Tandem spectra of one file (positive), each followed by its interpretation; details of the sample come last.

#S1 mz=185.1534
- Vs [> 60 %]: 69.0698 [C5H9+ (C6H12O2 lost)], 83.0853 [C6H11+ (C5H10O2 lost)], 55.0544 [C4H7+ (C7H14O2 lost)]
- S [25–60 %]: 71.0491 [C4H7O+ (C7H14O lost)], 93.0696 [C7H9+ (C4H12O2 lost)], 57.0336 [C3H5O+ (C8H16O lost)], 121.1008 [C9H13+ (C2H8O2 lost)], 81.0698 [C6H9+ (C5H12O2 lost)], 149.1319 [C11H17+ (2 H2O lost)], 107.0852 [C8H11+ (C3H10O2 lost)], 95.0852 [C7H11+ (C4H10O2 lost)], 185.1528 [C11H21O2+ (precursor)], 97.0646 [C6H9O+ (C5H12O lost)], 57.0700 [C4H9+ (C7H12O2 lost)], 79.0540 [C6H7+ (C5H14O2 lost)], 67.0542 [C5H7+ (C6H14O2 lost)], 97.1009 [C7H13+ (C4H8O2 lost)], 142.9812, 83.0486 [C5H7O+ (C6H14O lost)], 167.1068, 109.1010 [C8H13+ (C3H8O2 lost)], 116.9659
- M [5–25 %]: 85.0647 [C5H9O+ (C6H12O lost)], 139.1116 [C9H15O+ (C2H6O lost)], 167.1427 [C11H19O+ (H2O lost)], 111.0803 [C7H11O+ (C4H10O lost)], 149.0958, 73.0283 [C3H5O2+ (C8H16 lost)]
-> Composition C11H21O2+; not identified further. Retention 1.2 min.

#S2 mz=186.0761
- Vs [> 60 %]: 126.0547 [C6H8NO2+ (C2H4O2 lost)], 140.0704 [C7H10NO2+ (CH2O2 lost)], 98.0598 [C5H8NO+ (C3H4O3 lost)]
- S [25–60 %]: 186.0757 [C8H12NO4+ (precursor)], 151.0749, 123.0802
- M [5–25 %]: 172.0599 [C7H10NO4+ (CH2 lost)], 108.0443 [C6H6NO+ (C2H6O3 lost)], 80.0495 [C5H6N+ (C3H6O4 lost)], 167.9769, 54.0340 [C3H4N+ (C5H8O4 lost)], 55.0545 [C4H7+ (C4H5NO4 lost)], 168.1013, 95.0856 [C7H11+ (CHNO4 lost)], 81.0698 [C6H9+ (C2H3NO4 lost)], 57.0700 [C4H9+ (C4H3NO4 lost)], 157.9924, 133.1010, 105.0697, 144.9595, 113.9633, 123.1165, 88.0756 [C4H10NO+ (C4H2O3 lost)], 148.8962, 105.0102, 112.0757 [C6H10NO+ (C2H2O3 lost)], 148.9426, 56.8975
-> Composition C8H12NO4+; not identified further. Retention 3.5 min.
Ranked candidates for C8H11NO4 [M+H]+: 4-cyano-2-methoxycarbonyl-2-methylbutanoic acid, COC(=O)C(C)(CCC#N)C(=O)O, p=0.18; COC(=O)C1=NC(C(=O)O)CCC1 (in silico), p=0.04; something else, p=0.78

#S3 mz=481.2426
- Vs [> 60 %]: 305.2101 [C19H29O3+ (C6H8O6 lost)], 481.2407 [C25H37O9+ (precursor)], 97.0645 [C6H9O+]
- S [25–60 %]: 109.0641 [C7H9O+]
- M [5–25 %]: 287.1996 [C19H27O2+ (C6H10O7 lost)], 269.1884 [C19H25O+], 141.0175 [C6H5O4+], 85.0281 [C4H5O2+], 215.1415 [C15H19O+], 157.1006 [C12H13+], 70.0649, 478.7921
- W [≤ 5 %]: 371.6988, 374.3966, 254.1226, 123.0799 [C8H11O+], 199.2052 [C13H27O+], 149.0713, 86.0956, 108.9109
-> C25H37O9+; most likely C25H36O9 as [M+H]+. No structure assigned. Likely class: Steroids and steroid derivatives. Retention 4.5 min.
Ranked candidates for C25H36O9 [M+H]+: CC12CCC(=O)C=C1CCC1C2CCC2(C)C1CC(O)C2OC1OC(C(=O)O)C(O)C(O)C1O (in silico), p=0.05; CC12CCC(=O)C=C1CCC1C2CCC2(C)C(O)C(OC3OC(C(=O)O)C(O)C(O)C3O)CC12 (in silico), p=0.05; something else, p=0.90

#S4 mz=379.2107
- Vs [> 60 %]: 379.2096 [C21H31O6+ (precursor)]
- S [25–60 %]: 121.0643 [C8H9O+]
- M [5–25 %]: 147.1165 [C11H15+], 157.1002 [C12H13+], 145.1006 [C11H13+], 343.1889 [C21H27O4+ (2 H2O lost)], 97.0643 [C6H9O+], 279.1728 [C20H23O+ (CH8O5 lost)], 307.1661, 93.0693 [C7H9+], 123.0799 [C8H11O+], 268.1809 [C19H24O+•]
- W [≤ 5 %]: 105.0694 [C8H9+], 143.0844 [C11H11+], 119.0850 [C9H11+], 267.1722 [C19H23O+ (C2H8O5 lost)], 163.1108 [C11H15O+], 109.0640 [C7H9O+], 325.1785 [C21H25O3+ (3 H2O lost)], 129.0694 [C10H9+], 70.0647, 185.0948 [C13H13O+ (C8H18O5 lost)], 107.0850 [C8H11+], 120.0802, 171.1153 [C13H15+], 203.1059 [C13H15O2+ (C8H16O4 lost)], 173.0956 [C12H13O+], 117.0689 [C9H9+]
-> C21H31O6+; most likely C21H30O6 as [M+H]+. No structure assigned. Likely class: Steroids and steroid derivatives. Retention 4.5 min.
Ranked candidates for C21H30O6 [M+H]+: CC12CCC(=O)C=C1CCC1C2C(O)CC2(C)C1CCC2(O)C(=O)C(O)O, p=0.14; 18-hydroxycortisol, CC12CCC(=O)C=C1CCC1C2C(O)CC2(CO)C1CCC2(O)C(=O)CO, p=0.08; CC12CCC(=O)C=C1CC(O)C1C2C(O)CC2(C)C1CCC2(O)C(=O)CO, p=0.05; CC12CCC(=O)C=C1CCC1C2C(O)CC23COC(O)(CO)C2(O)CCC13, p=0.05; CC12CCC(=O)C=C1CCC1C2C(O)CC2(C)C(O)(C(=O)CO)CCC12O, p=0.04; something else, p=0.64

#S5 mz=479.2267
- Vs [> 60 %]: 303.1943 [C19H27O3+ (C6H8O6 lost)], 97.0644 [C6H9O+], 479.2252 [C25H35O9+ (precursor)]
- S [25–60 %]: 109.0644 [C7H9O+]
- M [5–25 %]: 85.0281 [C4H5O2+], 285.1846 [C19H25O2+ (C6H10O7 lost)], 141.0178 [C6H5O4+], 73.0281 [C3H5O2+]
- W [≤ 5 %]: 123.0803 [C8H11O+], 113.0229 [C5H5O3+], 239.1780 [C18H23+], 345.1864, 169.1402, 71.0123, 93.0692, 133.1007, 74.0248, 95.0121, 131.0849, 469.4723, 163.1649, 379.2325, 83.0488, 201.2481, 121.0654, 80.9780
-> C25H35O9+; most likely C25H34O9 as [M+H]+. No structure assigned. Likely class: Steroids and steroid derivatives. Retention 4.7 min.
Ranked candidates for C25H34O9 [M+H]+: 4-Hadg, CC12CCC3C(CCC4=C(OC5OC(C(=O)O)C(O)C(O)C5O)C(=O)CCC43C)C1CCC2=O, p=0.07; CC12CCC(=O)C=C1CCC1C2CCC2(C)C(OC3OC(C(=O)O)C(O)C(O)C3O)C(=O)CC12 (in silico), p=0.03; something else, p=0.90

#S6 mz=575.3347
- Vs [> 60 %]: 126.0214 [C2H8NO3S+], 480.2766 [C26H42NO5S+ (C2H9NO3 lost)]
- S [25–60 %]: 516.2975 [C26H46NO7S+ (C2H5NO lost)], 498.2852 [C26H44NO6S+ (C2H7NO2 lost)]
- M [5–25 %]: 337.2511 [C16H37N2O3S+], 462.2666 [C26H40NO4S+ (C2H11NO4 lost)], 159.1157 [C12H15+], 319.2427, 147.1159 [C11H15+], 355.2609, 105.0696 [C8H9+], 95.0853 [C7H11+], 173.1318 [C13H17+], 145.1001 [C11H13+], 199.1464 [C15H19+]
- W [≤ 5 %]: 81.0697 [C6H9+], 60.0808 [C3H10N+], 229.8915, 532.0311, 119.0853 [C9H11+], 107.0854 [C8H11+], 572.1288, 85.0645 [C5H9O+], 121.1006 [C9H13+], 166.1276, 135.1160, 111.9741, 175.1124
-> C28H51N2O8S+; most likely C28H47NO8S as [M+NH4]+. No structure assigned. Likely class: Steroids and steroid derivatives. Retention 4.9 min.

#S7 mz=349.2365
- Vs [> 60 %]: 349.2357 [C21H33O4+ (precursor)]
- M [5–25 %]: 121.0643 [C8H9O+], 97.0646 [C6H9O+], 123.0800 [C8H11O+], 95.0852 [C7H11+], 105.0693 [C8H9+], 295.2036 [C21H27O+ (3 H2O lost)], 313.2159 [C21H29O2+ (2 H2O lost)], 81.0696 [C6H9+], 135.0794 [C9H11O+], 147.1161 [C11H15+], 109.0644 [C7H9O+], 131.0848 [C10H11+], 173.1316 [C13H17+ (C8H16O4 lost)], 93.0697 [C7H9+], 107.0850 [C8H11+], 159.1159 [C12H15+ (C9H18O4 lost)], 61.0285 [C2H5O2+], 187.1461, 269.1874, 143.0849 [C11H11+], 121.1005 [C9H13+]
- W [≤ 5 %]: 145.1003 [C11H13+], 133.1007 [C10H13+], 263.9681, 145.0133, 271.2038 [C19H27O+ (C2H6O3 lost)], 135.1158 [C10H15+]
-> C21H33O4+; most likely C21H32O4 as [M+H]+. No structure assigned. Likely class: Steroids and steroid derivatives. Retention 5.1 min.
Ranked candidates for C21H32O4 [M+H]+: 20beta-dihydrocorticosterone, CC12CCC(=O)C=C1CCC1C2C(O)CC2(C)C(C(O)CO)CCC12, p=0.52; CC12CCC3C(CCC4=CC(=O)CC(O)C43C)C1CCC2C(O)CO, p=0.05; something else, p=0.43

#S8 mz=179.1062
- Vs [> 60 %]: 95.0488 [C6H7O+ (C5H8O lost)]
- S [25–60 %]: 179.1060 [C11H15O2+ (precursor)]
- M [5–25 %]: 133.1008 [C10H13+ (CH2O2 lost)], 137.0953 [C9H13O+ (C2H2O lost)], 121.0645 [C8H9O+ (C3H6O lost)], 128.9502, 95.0849 [C7H11+ (C4H4O2 lost)], 73.0281 [C3H5O2+ (C8H10 lost)], 161.0954 [C11H13O+ (H2O lost)], 105.0697 [C8H9+ (C3H6O2 lost)], 55.9343, 81.0696 [C6H9+ (C5H6O2 lost)], 146.9610, 151.1108 [C10H15O+ (CO lost)], 155.9741, 93.0696 [C7H9+ (C4H6O2 lost)], 67.0541 [C5H7+ (C6H8O2 lost)], 79.0535 [C6H7+ (C5H8O2 lost)], 131.1183, 122.1021, 53.0470, 68.9589
-> Composition C11H15O2+; not identified further. Retention 5.2 min.

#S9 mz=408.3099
- Vs [> 60 %]: 354.2780 [C24H36NO+ (3 H2O lost)], 372.2878 [C24H38NO2+ (2 H2O lost)]
- S [25–60 %]: 337.2516 [C24H33O+ (H9NO3 lost)], 408.3128 [C24H42NO4+ (precursor)]
- M [5–25 %]: 213.1627 [C16H21+ (C8H21NO4 lost)], 319.2416 [C24H31+ (H11NO4 lost)], 390.2986 [C24H40NO3+ (H2O lost)], 100.0753 [C5H10NO+], 209.1315 [C16H17+ (C8H25NO4 lost)], 159.1165 [C12H15+], 147.1159 [C11H15+], 227.1423, 105.0694 [C8H9+], 199.1475 [C15H19+], 225.1625, 107.0848 [C8H11+], 109.1009 [C8H13+], 171.1165 [C13H15+], 95.0852 [C7H11+], 185.1322 [C14H17+], 241.1928, 227.1770, 119.0845 [C9H11+], 169.1007, 145.1003, 237.1622, 81.0695, 133.1000 [C10H13+]
-> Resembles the [M+H]+ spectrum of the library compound (CC(CCC(=O)OCCN)C1CCC2C3C(O)CC4CC(O)CCC4(C)C3CC(O)C12C, m/z 452.3370); the precursor differs by -C2H4O. (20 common, 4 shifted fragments) Formula C24H41NO4, [M+H]+. The formula is firmer than the structure. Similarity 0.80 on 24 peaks. Retention 5.7 min.

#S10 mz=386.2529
- Vs [> 60 %]: 123.1163 [C9H15+]
- S [25–60 %]: 81.0696 [C6H9+], 351.2168, 95.0855 [C7H11+], 107.0851 [C8H11+]
- M [5–25 %]: 93.0696 [C7H9+], 95.0487 [C6H7O+], 121.1006 [C9H13+], 123.0803 [C8H11O+], 109.1011 [C8H13+], 67.0541 [C5H7+], 145.1006 [C11H13+], 111.0437 [C6H7O2+], 79.0539 [C6H7+], 91.0541 [C7H7+], 163.1111 [C11H15O+], 105.0695 [C8H9+], 55.0544 [C4H7+], 97.0644 [C6H9O+], 88.1119, 113.0958 [C7H13O+], 83.0489 [C5H7O+], 165.0909 [C10H13O2+], 135.0807 [C9H11O+], 83.0850 [C6H11+], 85.0280 [C4H5O2+], 111.0800 [C7H11O+], 139.1111 [C9H15O+]
-> C20H36NO6+; most likely C20H32O6 as [M+NH4]+. No structure assigned. Retention 5.7 min.

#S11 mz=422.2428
- Vs [> 60 %]: 130.0646 [C9H8N+]
- S [25–60 %]: 293.1856 [C16H25N2O3+ (C9H7N lost)], 168.1011 [C9H14NO2+], 180.1015 [C10H14NO2+]
- M [5–25 %]: 108.0805 [C7H10N+], 150.0893, 305.1837 [C17H25N2O3+ (C8H7N lost)]
- W [≤ 5 %]: 110.9214, 55.0543 [C4H7+], 52.0748
-> C25H32N3O3+; most likely C25H31N3O3 as [M+H]+. No structure assigned. Retention 5.9 min.

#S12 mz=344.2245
- Vs [> 60 %]: 77.0053 [C2H5OS+], 94.0318 [C2H8NOS+]
- M [5–25 %]: 344.2249 [C18H34NO3S+ (precursor)], 58.9951 [C2H3S+], 81.0696 [C6H9+], 93.0697 [C7H9+], 239.1441, 326.1742, 134.1230, 79.0543 [C6H7+], 261.9130
- W [≤ 5 %]: 57.0699 [C4H9+], 90.8678, 67.0539 [C5H7+], 50.9835, 65.9954, 61.9884
-> Composition C18H34NO3S+; not identified further. Retention 5.9 min.

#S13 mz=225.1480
- Vs [> 60 %]: 225.1481 [C13H21O3+ (precursor)]
- M [5–25 %]: 57.0699 [C4H9+ (C9H12O3 lost)], 81.0696 [C6H9+ (C7H12O3 lost)], 109.1006 [C8H13+ (C5H8O3 lost)], 79.0539 [C6H7+ (C7H14O3 lost)], 93.0693 [C7H9+ (C6H12O3 lost)]
- W [≤ 5 %]: 95.0853 [C7H11+ (C6H10O3 lost)], 94.0728, 178.9568, 113.9638, 80.0571, 55.0542 [C4H7+ (C9H14O3 lost)]
-> Composition C13H21O3+; not identified further. Retention 6.2 min.
Ranked candidates for C13H20O3 [M+H]+: CC(=O)OCC1OC12C1CCC(C1)C2(C)C, p=0.11; C=C(C)C1CC=C(C)C(OC(=O)OCC)C1, p=0.07; CC12CCC(O)C(C)(C)C13C=CC(C2)OO3, p=0.03; something else, p=0.79

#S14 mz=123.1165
- Vs [> 60 %]: 81.0696 [C6H9+ (C3H6 lost)]
- S [25–60 %]: 123.1162 [C9H15+ (precursor)], 79.0176, 88.0228, 56.9648, 95.0853 [C7H11+ (C2H4 lost)]
- M [5–25 %]: 67.0541 [C5H7+ (C4H8 lost)], 95.0487, 70.0125, 79.0539 [C6H7+ (C3H8 lost)], 96.0438, 80.0492, 57.0699 [C4H9+ (C5H6 lost)], 56.9623
- W [≤ 5 %]: 75.9275, 91.0599
-> Composition C9H15+; not identified further. Retention 6.2 min.

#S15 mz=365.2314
- Vs [> 60 %]: 123.1163 [C9H15+]
- S [25–60 %]: 107.0850 [C8H11+], 109.1006 [C8H13+], 365.2306 [C21H33O5+ (precursor)], 81.0697 [C6H9+], 105.0694 [C8H9+]
- M [5–25 %]: 137.0955 [C9H13O+], 85.0645 [C5H9O+], 91.0540 [C7H7+], 79.0540 [C6H7+], 139.1109 [C9H15O+], 93.0694 [C7H9+], 95.0853 [C7H11+], 119.0851 [C9H11+], 55.0543 [C4H7+], 127.1112 [C8H15O+], 167.1060 [C10H15O2+ (C11H18O3 lost)], 123.0803 [C8H11O+], 121.1006 [C9H13+], 67.0540 [C5H7+], 111.0803 [C7H11O+], 95.0488 [C6H7O+], 69.0697 [C5H9+], 111.0431 [C6H7O2+], 145.1005 [C11H13+], 109.0644 [C7H9O+], 347.2188, 165.0899 [C10H13O2+]
-> Composition C21H33O5+; not identified further. Retention 6.3 min.

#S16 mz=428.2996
- Vs [> 60 %]: 428.2988 [C23H42NO6+ (precursor)], 123.1163 [C9H15+]
- M [5–25 %]: 109.0642 [C7H9O+], 137.0959 [C9H13O+], 123.0804 [C8H11O+], 135.0798 [C9H11O+], 167.1060 [C10H15O2+], 93.0698 [C7H9+], 185.1161 [C10H17O3+], 81.0696 [C6H9+], 95.0852 [C7H11+], 153.0904 [C9H13O2+], 109.1006 [C8H13+], 95.0489 [C6H7O+], 107.0852 [C8H11+], 55.0542 [C4H7+], 121.1005 [C9H13+], 121.0652 [C8H9O+], 357.2177, 91.0539 [C7H7+], 111.0432 [C6H7O2+], 92.8714, 67.0541 [C5H7+]
-> Composition C23H42NO6+; not identified further. Retention 6.3 min.

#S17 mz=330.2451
- Vs [> 60 %]: 313.2185 [C18H33O2S+ (NH3 lost)]
- S [25–60 %]: 95.0852 [C7H11+], 81.0696 [C6H9+], 193.1943 [C14H25+ (C4H11NO2S lost)], 69.0697 [C5H9+], 330.2440 [C18H36NO2S+ (precursor)], 67.0542 [C5H7+]
- M [5–25 %]: 83.0851 [C6H11+], 61.0106 [C2H5S+], 55.0542 [C4H7+], 109.1006 [C8H13+], 97.1005 [C7H13+], 123.1162 [C9H15+], 217.1941 [C16H25+ (C2H11NO2S lost)], 133.1004 [C10H13+ (C8H23NO2S lost)], 57.0700 [C4H9+], 91.0538 [C7H7+], 119.0849 [C9H11+], 235.2045 [C16H27O+ (C2H9NOS lost)], 107.0851 [C8H11+], 147.1164 [C11H15+ (C7H21NO2S lost)], 93.0698 [C7H9+], 137.1314 [C10H17+ (C8H19NO2S lost)], 137.0958 [C9H13O+ (C9H23NOS lost)], 135.1162 [C10H15+ (C8H21NO2S lost)], 105.0695 [C8H9+]
- W [≤ 5 %]: 121.1007 [C9H13+], 161.1312 [C12H17+ (C6H19NO2S lost)]
-> Best formula C18H35NO2S as [M+H]+; not identified further. Retention 6.6 min.

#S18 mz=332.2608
- Vs [> 60 %]: 315.2342 [C18H35O2S+ (NH3 lost)]
- S [25–60 %]: 61.0107 [C2H5S+]
- M [5–25 %]: 332.2607 [C18H38NO2S+ (precursor)], 57.0699 [C4H9+], 95.0853 [C7H11+], 83.0852 [C6H11+], 219.2101 [C16H27+ (C2H11NO2S lost)], 69.0698 [C5H9+], 135.1164 [C10H15+ (C8H23NO2S lost)], 81.0696 [C6H9+], 97.1006 [C7H13+], 71.0855 [C5H11+], 286.8812, 109.1006 [C8H13+], 55.0544 [C4H7+], 97.0646 [C6H9O+], 314.9168, 178.8451, 93.0696 [C7H9+]
- W [≤ 5 %]: 54.8962
-> Formula C18H37NO2S ([M+H]+), rings plus double bonds: 1. No structure assigned. Retention 6.9 min.

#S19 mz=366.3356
- Vs [> 60 %]: 366.3350 [C23H44NO2+ (precursor)]
- S [25–60 %]: 307.2618 [C20H35O2+ (C3H9N lost)], 81.0696 [C6H9+], 67.0541 [C5H7+], 95.0851 [C7H11+]
- M [5–25 %]: 69.0697 [C5H9+], 55.0543 [C4H7+], 109.1009 [C8H13+], 83.0852 [C6H11+], 93.0695 [C7H9+]
- W [≤ 5 %]: 79.0539 [C6H7+], 121.1006 [C9H13+], 107.0850 [C8H11+], 123.1163 [C9H15+], 105.0691 [C8H9+], 57.0698 [C4H9+], 137.1321 [C10H17+], 60.0807 [C3H10N+], 97.1010 [C7H13+], 91.0540, 119.0849, 135.1159, 73.0281, 220.7731, 99.0441
-> Composition C23H44NO2+; not identified further. Retention 7.3 min.

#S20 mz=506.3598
- Vs [> 60 %]: 104.1066 [C5H14NO+], 506.3662
- S [25–60 %]: 86.0960 [C5H12N+]
- M [5–25 %]: 124.9994 [C2H6O4P+], 184.0727 [C5H15NO4P+], 365.2952, 72.0806, 67.0541 [C5H7+], 81.0696 [C6H9+], 60.0807 [C3H10N+], 95.0848, 79.0542, 109.1007, 127.0712, 71.0729
- W [≤ 5 %]: 128.0652, 470.3762, 427.9045, 51.9045
-> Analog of LPC O-18:0; mass difference -4.0313, -H4. 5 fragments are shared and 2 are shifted. So [M+H]+ of C26H52NO6P. The scaffold is a hypothesis. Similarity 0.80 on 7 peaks. Retention 7.5 min.

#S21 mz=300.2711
- Vs [> 60 %]: 300.2708 [C18H38NS+ (precursor)], 283.2444 [C18H35S+ (NH3 lost)]
- S [25–60 %]: 101.0415 [C5H9S+ (C13H29N lost)], 95.0850 [C7H11+], 81.0696 [C6H9+], 87.0259 [C4H7S+], 109.1008 [C8H13+ (C10H25NS lost)]
- M [5–25 %]: 67.0541 [C5H7+], 69.0697 [C5H9+], 83.0852 [C6H11+], 75.0262 [C3H7S+], 57.0699 [C4H9+], 97.1009 [C7H13+], 55.0543 [C4H7+], 240.2683 [C16H34N+ (C2H4S lost)], 198.2436, 97.9281, 150.0956, 58.9950 [C2H3S+]
-> C18H38NS+; most likely C18H37NS as [M+H]+. No structure assigned. Retention 7.6 min.

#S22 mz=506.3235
- Vs [> 60 %]: 506.3194 [C25H49NO7P+ (precursor)]
- S [25–60 %]: 365.3049 [C23H41O3+ (C2H8NO4P lost)]
- M [5–25 %]: 488.3112 [C25H47NO6P+ (H2O lost)], 86.0960 [C5H12N+], 62.0600 [C2H8NO+], 67.0541 [C5H7+], 81.0695 [C6H9+], 95.0852 [C7H11+], 104.1065 [C5H14NO+], 69.0697 [C5H9+], 55.0544 [C4H7+], 124.9993 [C2H6O4P+], 184.0721 [C5H15NO4P+], 109.1007 [C8H13+], 107.0844 [C8H11+], 334.3101 [C22H40NO+ (C3H9O6P lost)], 97.1009 [C7H13+]
- W [≤ 5 %]: 431.4940, 98.9835 [H4O4P+], 83.0850 [C6H11+], 236.9934, 57.0335 [C3H5O+]
-> Composition C25H49NO7P+; not identified further. Likely class: Glycerophospholipids. Retention 7.9 min.

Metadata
Organism or sample type: Mus musculus
MS platform: Q Exactive
Title: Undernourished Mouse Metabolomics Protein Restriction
